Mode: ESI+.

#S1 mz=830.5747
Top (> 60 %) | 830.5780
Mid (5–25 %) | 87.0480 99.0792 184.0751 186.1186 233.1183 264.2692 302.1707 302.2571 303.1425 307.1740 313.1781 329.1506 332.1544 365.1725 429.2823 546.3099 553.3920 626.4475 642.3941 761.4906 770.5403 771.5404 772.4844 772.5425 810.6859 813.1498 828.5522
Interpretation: Fragments are those of a phosphatidylcholine. Mass fits PC 40:8, C48H80NO8P, as [M+H]+. Retention time: 660 s.
Peaks:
  830.5780: C48H81NO8P+ precursor
  642.3941: C37H57NO6P+
  553.3920: C35H53O5+
  329.1506: C16H26O5P+
  302.1707: C11H29NO6P+
  264.2692: C18H34N+
  233.1183: C14H17O3+
  184.0751: C12H10NO+
  99.0792: C6H11O+

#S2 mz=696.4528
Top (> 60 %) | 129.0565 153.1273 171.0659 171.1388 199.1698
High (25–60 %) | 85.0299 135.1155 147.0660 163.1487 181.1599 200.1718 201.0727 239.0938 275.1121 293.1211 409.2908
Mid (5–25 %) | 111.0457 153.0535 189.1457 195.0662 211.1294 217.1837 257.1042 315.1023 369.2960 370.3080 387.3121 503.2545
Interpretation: Ion formula C34H66NO13+; adduct and structure open. Estimated probability 1.00. Retention time: 455 s.
Peaks:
  387.3121: C22H43O5+
  315.1023: C21H15O3+
  293.1211: C12H21O8+
  275.1121: C12H19O7+
  199.1698: C12H23O2+
  195.0662: C10H11O4+
  181.1599: C12H21O+
  171.1388: C10H19O2+
  171.0659: C8H11O4+
  163.1487: C12H19+
  153.1273: C10H17O+
  153.0535: C8H9O3+
  147.0660: C6H11O4+

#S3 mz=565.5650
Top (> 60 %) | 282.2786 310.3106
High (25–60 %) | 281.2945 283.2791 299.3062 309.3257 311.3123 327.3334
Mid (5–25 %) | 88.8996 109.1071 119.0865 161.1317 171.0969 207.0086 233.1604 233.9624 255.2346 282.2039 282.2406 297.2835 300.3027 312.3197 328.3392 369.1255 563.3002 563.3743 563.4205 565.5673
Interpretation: Ion C36H73N2O2+, likely [M+H]+ of C36H72N2O2; structure open. Estimated probability 0.91. Retention time: 647 s.
Chance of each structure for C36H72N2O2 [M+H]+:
  N-[2-(hexadecanoylamino)ethyl]octadecanamide, CCCCCCCCCCCCCCCCCC(=O)NCCNC(=O)CCCCCCCCCCCCCCC: 0.51
  not listed: 0.49
Peaks:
  565.5673: C36H73N2O2+ precursor
  310.3106: C20H40NO+
  309.3257: C20H41N2+
  299.3062: C18H39N2O+
  282.2786: C18H36NO+
  282.2406: C17H32NO2+
  281.2945: C18H37N2+
  161.1317: C12H17+
  119.0865: C9H11+

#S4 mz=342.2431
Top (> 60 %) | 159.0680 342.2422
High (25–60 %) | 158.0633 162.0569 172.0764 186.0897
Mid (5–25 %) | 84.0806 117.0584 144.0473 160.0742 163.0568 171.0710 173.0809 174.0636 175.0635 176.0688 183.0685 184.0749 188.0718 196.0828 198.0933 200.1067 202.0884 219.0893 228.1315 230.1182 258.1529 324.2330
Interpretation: Ion C22H32NO2+, likely [M+H]+ of C22H31NO2; structure open. Class: Quinolines and derivatives. Estimated probability 0.93. Retention time: 436 s.
Peaks:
  342.2422: C22H32NO2+ precursor
  324.2330: C22H30NO+ (H2O lost)
  230.1182: C14H16NO2+
  200.1067: C13H14NO+
  188.0718: C11H10NO2+
  184.0749: C12H10NO+
  172.0764: C11H10NO+
  84.0806: C5H10N+

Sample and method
Species named by the depositors: Homo sapiens
MS platform: maXis
Preparation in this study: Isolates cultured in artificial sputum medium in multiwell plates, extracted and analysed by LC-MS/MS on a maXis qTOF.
Material: culture
Medium: artificial sputum medium
Dataset: CF Strains ASM Media
